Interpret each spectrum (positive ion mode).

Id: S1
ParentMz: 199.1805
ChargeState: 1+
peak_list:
- {moz: 55.0549, rel: 0.020}
- {moz: 72.0450, rel: 0.070, ion: "C3H6NO+ (loss of C8H17N)"}
- {moz: 74.0970, rel: 1.000, ion: "C4H12N+ (loss of C7H11NO)"}
- {moz: 83.0863, rel: 0.072, ion: "C6H11+ (loss of C5H12N2O)"}
- {moz: 100.0762, rel: 0.317, ion: "C5H10NO+ (loss of C6H13N)"}
- {moz: 117.1027, rel: 0.025}
- {moz: 199.1805, rel: 0.251, ion: "precursor"}
-> Ion C11H23N2O+, likely [M+H]+ of C11H22N2O; structure open. Likely class: Organic carbonic acids and derivatives. Estimated probability 0.96. Eluted at 9.2 min.
Chance of each structure for C11H22N2O [M+H]+: 3-cyclohexyl-1,1-diethylurea, CCN(CC)C(=O)NC1CCCCC1 20%; something else 80%

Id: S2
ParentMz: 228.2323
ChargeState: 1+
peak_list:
- {moz: 55.0549, rel: 0.067, ion: "C4H7+ (loss of C10H23NO)"}
- {moz: 57.0705, rel: 0.074, ion: "C4H9+ (loss of C10H21NO)"}
- {moz: 60.0450, rel: 0.085, ion: "C2H6NO+ (loss of C12H24)"}
- {moz: 67.0548, rel: 0.112, ion: "C5H7+ (loss of C9H23NO)"}
- {moz: 69.0705, rel: 0.082, ion: "C5H9+ (loss of C9H21NO)"}
- {moz: 76.8708, rel: 0.027}
- {moz: 81.0704, rel: 0.161, ion: "C6H9+ (loss of C8H21NO)"}
- {moz: 83.0861, rel: 0.105, ion: "C6H11+ (loss of C8H19NO)"}
- {moz: 95.0860, rel: 0.321, ion: "C7H11+ (loss of C7H19NO)"}
- {moz: 97.1016, rel: 0.075, ion: "C7H13+ (loss of C7H17NO)"}
- {moz: 109.1013, rel: 0.164, ion: "C8H13+ (loss of C6H17NO)"}
- {moz: 119.0854, rel: 0.030}
- {moz: 123.1167, rel: 0.031, ion: "C9H15+ (loss of C5H15NO)"}
- {moz: 147.1173, rel: 0.030}
- {moz: 151.1483, rel: 0.028, ion: "C11H19+ (loss of C3H11NO)"}
- {moz: 175.1483, rel: 0.104}
- {moz: 193.1589, rel: 0.052}
- {moz: 221.2792, rel: 0.053}
- {moz: 228.2321, rel: 1.000, ion: "precursor"}
-> Ion C14H30NO+, likely [M+H]+ of C14H29NO; structure open. Estimated probability 0.82. Eluted at 9.2 min.

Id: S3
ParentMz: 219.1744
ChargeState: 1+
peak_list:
- {moz: 69.0708, rel: 0.036, ion: "C5H9+ (loss of C10H14O)"}
- {moz: 88.8690, rel: 0.033}
- {moz: 105.0701, rel: 0.041, ion: "C8H9+ (loss of C7H14O)"}
- {moz: 119.0854, rel: 0.052, ion: "C9H11+ (loss of C6H12O)"}
- {moz: 121.1012, rel: 0.074, ion: "C9H13+ (loss of C6H10O)"}
- {moz: 135.1174, rel: 0.044, ion: "C10H15+ (loss of C5H8O)"}
- {moz: 145.1018, rel: 0.066, ion: "C11H13+ (loss of C4H10O)"}
- {moz: 161.1304, rel: 0.043}
- {moz: 173.1334, rel: 0.054, ion: "C13H17+ (loss of C2H6O)"}
- {moz: 203.1439, rel: 0.179, ion: "C14H19O+ (loss of CH4)"}
- {moz: 219.1743, rel: 1.000, ion: "precursor"}
-> Ion formula C15H23O+; adduct and structure open. Estimated probability 1.00. Eluted at 9.2 min.

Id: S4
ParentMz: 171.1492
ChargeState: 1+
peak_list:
- {moz: 55.0549, rel: 0.095, ion: "C4H7+ (loss of C5H12N2O)"}
- {moz: 69.0706, rel: 0.021}
- {moz: 72.0450, rel: 0.930, ion: "C3H6NO+ (loss of C6H13N)"}
- {moz: 83.0861, rel: 0.240, ion: "C6H11+ (loss of C3H8N2O)"}
- {moz: 89.0714, rel: 1.000, ion: "C3H9N2O+ (loss of C6H10)"}
- {moz: 105.0335, rel: 0.021}
- {moz: 148.9769, rel: 0.060}
- {moz: 171.1492, rel: 0.855, ion: "precursor"}
-> Ion C9H19N2O+, likely [M+H]+ of C9H18N2O; structure open. Estimated probability 0.91. Eluted at 9.2 min.
Chance of each structure for C9H18N2O [M+H]+: 3-Cyclohexyl-1,1-dimethylurea, CN(C)C(=O)NC1CCCCC1 28%; something else 72%

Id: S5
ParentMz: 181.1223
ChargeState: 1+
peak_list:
- {moz: 57.0704, rel: 0.022, ion: "C4H9+ (loss of C7H8O2)"}
- {moz: 69.0706, rel: 0.023, ion: "C5H9+ (loss of C6H8O2)"}
- {moz: 79.0546, rel: 0.016, ion: "C6H7+ (loss of C5H10O2)"}
- {moz: 81.0703, rel: 0.035, ion: "C6H9+ (loss of C5H8O2)"}
- {moz: 93.0702, rel: 0.079, ion: "C7H9+ (loss of C4H8O2)"}
- {moz: 95.0859, rel: 0.101, ion: "C7H11+ (loss of C4H6O2)"}
- {moz: 107.0858, rel: 0.158, ion: "C8H11+ (loss of C3H6O2)"}
- {moz: 109.1018, rel: 0.021, ion: "C8H13+ (loss of C3H4O2)"}
- {moz: 111.0805, rel: 0.016}
- {moz: 121.0647, rel: 0.018, ion: "C8H9O+ (loss of C3H8O)"}
- {moz: 121.1014, rel: 0.113, ion: "C9H13+ (loss of C2H4O2)"}
- {moz: 123.0806, rel: 0.026, ion: "C8H11O+ (loss of C3H6O)"}
- {moz: 123.1167, rel: 0.016}
- {moz: 125.0599, rel: 0.037, ion: "C7H9O2+ (loss of C4H8)"}
- {moz: 135.0806, rel: 0.016}
- {moz: 135.1169, rel: 0.335, ion: "C10H15+ (loss of CH2O2)"}
- {moz: 137.1325, rel: 0.017, ion: "C10H17+ (loss of CO2)"}
- {moz: 139.0759, rel: 0.058, ion: "C8H11O2+ (loss of C3H6)"}
- {moz: 145.1013, rel: 0.072, ion: "C11H13+ (loss of 2 H2O)"}
- {moz: 153.1274, rel: 0.019, ion: "C10H17O+ (loss of CO)"}
- {moz: 163.1117, rel: 0.274, ion: "C11H15O+ (loss of H2O)"}
- {moz: 181.1223, rel: 1.000, ion: "precursor"}
-> [M+H]+ of Dihydroactinidiolide (C11H16O2); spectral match. CC1(C)CCCC2(C)OC(=O)C=C12. Eluted at 9.2 min.

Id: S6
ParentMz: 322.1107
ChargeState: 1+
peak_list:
- {moz: 217.0551, rel: 0.082}
- {moz: 242.0630, rel: 0.027}
- {moz: 243.0705, rel: 0.022}
- {moz: 244.0792, rel: 0.099, ion: "C14H14NOS+ (loss of C2H6O3)"}
- {moz: 258.0946, rel: 0.698, ion: "C15H16NOS+ (loss of CH2O2 + H2O)"}
- {moz: 276.1071, rel: 0.028}
- {moz: 286.0896, rel: 0.289, ion: "C16H16NO2S+ (loss of 2 H2O)"}
- {moz: 304.1000, rel: 1.000, ion: "C16H18NO3S+ (loss of H2O)"}
- {moz: 322.1118, rel: 0.037, ion: "precursor"}
-> Ion C16H20NO4S+, likely [M+H]+ of C16H19NO4S; structure open. Estimated probability 0.92. Eluted at 9.3 min.

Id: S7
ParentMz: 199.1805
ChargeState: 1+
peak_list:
- {moz: 55.0549, rel: 0.032}
- {moz: 69.0704, rel: 0.037}
- {moz: 72.0451, rel: 0.075, ion: "C3H6NO+ (loss of C8H17N)"}
- {moz: 74.0970, rel: 1.000, ion: "C4H12N+ (loss of C7H11NO)"}
- {moz: 83.0860, rel: 0.066, ion: "C6H11+ (loss of C5H12N2O)"}
- {moz: 100.0761, rel: 0.266, ion: "C5H10NO+ (loss of C6H13N)"}
- {moz: 143.0850, rel: 0.028}
- {moz: 194.9424, rel: 0.021}
- {moz: 199.1805, rel: 0.253, ion: "precursor"}
-> Ion C11H23N2O+, likely [M+H]+ of C11H22N2O; structure open. Estimated probability 0.96. Eluted at 9.3 min.
Chance of each structure for C11H22N2O [M+H]+: 3-cyclohexyl-1,1-diethylurea, CCN(CC)C(=O)NC1CCCCC1 20%; something else 80%

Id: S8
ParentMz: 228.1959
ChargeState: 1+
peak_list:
- {moz: 55.0548, rel: 0.194, ion: "C4H7+ (loss of C9H19NO2)"}
- {moz: 57.0705, rel: 0.136, ion: "C4H9+ (loss of C9H17NO2)"}
- {moz: 60.0451, rel: 0.170, ion: "C2H6NO+ (loss of C11H20O)"}
- {moz: 67.0549, rel: 0.357, ion: "C5H7+ (loss of C8H19NO2)"}
- {moz: 69.0704, rel: 0.175, ion: "C5H9+ (loss of C8H17NO2)"}
- {moz: 81.0704, rel: 0.451, ion: "C6H9+ (loss of C7H17NO2)"}
- {moz: 83.0861, rel: 0.375, ion: "C6H11+ (loss of C7H15NO2)"}
- {moz: 93.0703, rel: 0.110, ion: "C7H9+ (loss of C6H17NO2)"}
- {moz: 95.0860, rel: 1.000, ion: "C7H11+ (loss of C6H15NO2)"}
- {moz: 97.1015, rel: 0.235, ion: "C7H13+ (loss of C6H13NO2)"}
- {moz: 107.0856, rel: 0.075, ion: "C8H11+ (loss of C5H15NO2)"}
- {moz: 109.1015, rel: 0.631, ion: "C8H13+ (loss of C5H13NO2)"}
- {moz: 111.0807, rel: 0.073, ion: "C7H11O+ (loss of C6H15NO)"}
- {moz: 119.0864, rel: 0.096, ion: "C9H11+ (loss of C4H15NO2)"}
- {moz: 133.1010, rel: 0.101, ion: "C10H13+ (loss of C3H13NO2)"}
- {moz: 137.0961, rel: 0.076}
- {moz: 147.1166, rel: 0.082, ion: "C11H15+ (loss of C2H11NO2)"}
- {moz: 151.1498, rel: 0.052}
- {moz: 175.1484, rel: 0.375, ion: "C13H19+ (loss of 2 H2O + NH3)"}
- {moz: 193.1583, rel: 0.100, ion: "C13H21O+ (loss of H2O + NH3)"}
- {moz: 216.9912, rel: 0.332}
-> Ion formula C13H26NO2+; adduct and structure open. Estimated probability 1.00. Eluted at 9.3 min.

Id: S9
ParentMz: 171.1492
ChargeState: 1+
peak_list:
- {moz: 55.0549, rel: 0.088, ion: "C4H7+ (loss of C5H12N2O)"}
- {moz: 72.0450, rel: 0.841, ion: "C3H6NO+ (loss of C6H13N)"}
- {moz: 83.0861, rel: 0.213, ion: "C6H11+ (loss of C3H8N2O)"}
- {moz: 89.0714, rel: 1.000, ion: "C3H9N2O+ (loss of C6H10)"}
- {moz: 105.0338, rel: 0.022}
- {moz: 148.9768, rel: 0.044}
- {moz: 156.0934, rel: 0.022}
- {moz: 171.1492, rel: 0.871, ion: "precursor"}
-> Ion C9H19N2O+, likely [M+H]+ of C9H18N2O; structure open. Estimated probability 0.90. Eluted at 9.3 min.
Chance of each structure for C9H18N2O [M+H]+: 3-Cyclohexyl-1,1-dimethylurea, CN(C)C(=O)NC1CCCCC1 28%; something else 72%

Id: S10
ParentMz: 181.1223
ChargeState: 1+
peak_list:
- {moz: 57.0705, rel: 0.038, ion: "C4H9+ (loss of C7H8O2)"}
- {moz: 59.0498, rel: 0.022, ion: "C3H7O+ (loss of C8H10O)"}
- {moz: 69.0704, rel: 0.023, ion: "C5H9+ (loss of C6H8O2)"}
- {moz: 79.0546, rel: 0.027, ion: "C6H7+ (loss of C5H10O2)"}
- {moz: 81.0703, rel: 0.050, ion: "C6H9+ (loss of C5H8O2)"}
- {moz: 93.0702, rel: 0.065, ion: "C7H9+ (loss of C4H8O2)"}
- {moz: 95.0861, rel: 0.103, ion: "C7H11+ (loss of C4H6O2)"}
- {moz: 97.0651, rel: 0.024, ion: "C6H9O+ (loss of C5H8O)"}
- {moz: 107.0858, rel: 0.165, ion: "C8H11+ (loss of C3H6O2)"}
- {moz: 109.1014, rel: 0.022, ion: "C8H13+ (loss of C3H4O2)"}
- {moz: 119.0857, rel: 0.021, ion: "C9H11+ (loss of C2H6O2)"}
- {moz: 121.0645, rel: 0.019, ion: "C8H9O+ (loss of C3H8O)"}
- {moz: 121.1015, rel: 0.122, ion: "C9H13+ (loss of C2H4O2)"}
- {moz: 123.0802, rel: 0.042, ion: "C8H11O+ (loss of C3H6O)"}
- {moz: 125.0597, rel: 0.043, ion: "C7H9O2+ (loss of C4H8)"}
- {moz: 135.0803, rel: 0.025}
- {moz: 135.1170, rel: 0.308, ion: "C10H15+ (loss of CH2O2)"}
- {moz: 139.0758, rel: 0.065, ion: "C8H11O2+ (loss of C3H6)"}
- {moz: 145.1011, rel: 0.054, ion: "C11H13+ (loss of 2 H2O)"}
- {moz: 153.1270, rel: 0.032, ion: "C10H17O+ (loss of CO)"}
- {moz: 163.1117, rel: 0.241, ion: "C11H15O+ (loss of H2O)"}
- {moz: 181.1223, rel: 1.000, ion: "precursor"}
-> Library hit: Dihydroactinidiolide; C11H16O2; [M+H]+; C12=CC(=O)OC1(C)CCCC2(C)C. Eluted at 9.3 min.

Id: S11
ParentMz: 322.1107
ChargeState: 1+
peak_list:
- {moz: 70.9957, rel: 0.026}
- {moz: 74.0969, rel: 0.041, ion: "C4H12N+"}
- {moz: 217.0557, rel: 0.074}
- {moz: 219.9046, rel: 0.031}
- {moz: 242.0638, rel: 0.025}
- {moz: 243.0707, rel: 0.024}
- {moz: 244.0787, rel: 0.097}
- {moz: 258.0946, rel: 0.709, ion: "C15H16NOS+ (loss of CH2O2 + H2O)"}
- {moz: 276.1060, rel: 0.027}
- {moz: 286.0897, rel: 0.310, ion: "C16H16NO2S+ (loss of 2 H2O)"}
- {moz: 299.0618, rel: 0.025}
- {moz: 304.1001, rel: 1.000, ion: "C16H18NO3S+ (loss of H2O)"}
- {moz: 322.1093, rel: 0.051, ion: "precursor"}
-> Ion C16H20NO4S+, likely [M+H]+ of C16H19NO4S; structure open. Estimated probability 0.92. Eluted at 9.3 min.

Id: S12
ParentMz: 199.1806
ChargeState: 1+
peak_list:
- {moz: 55.0551, rel: 0.024}
- {moz: 69.0705, rel: 0.029}
- {moz: 72.0451, rel: 0.066, ion: "C3H6NO+ (loss of C8H17N)"}
- {moz: 74.0970, rel: 1.000, ion: "C4H12N+ (loss of C7H11NO)"}
- {moz: 83.0862, rel: 0.070, ion: "C6H11+ (loss of C5H12N2O)"}
- {moz: 100.0761, rel: 0.315, ion: "C5H10NO+ (loss of C6H13N)"}
- {moz: 117.1031, rel: 0.033}
- {moz: 199.1805, rel: 0.237, ion: "precursor"}
-> Ion C11H23N2O+, likely [M+H]+ of C11H22N2O; structure open. Estimated probability 0.96. Eluted at 9.4 min.
Chance of each structure for C11H22N2O [M+H]+: 3-cyclohexyl-1,1-diethylurea, CCN(CC)C(=O)NC1CCCCC1 20%; something else 80%

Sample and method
Sample origin: Stanieria cyanosphaera SAG 33.87
MS platform: Q Exactive HF
Extract: solid-phase extraction of supernatant
Material: culture supernatant (SPE)
Method: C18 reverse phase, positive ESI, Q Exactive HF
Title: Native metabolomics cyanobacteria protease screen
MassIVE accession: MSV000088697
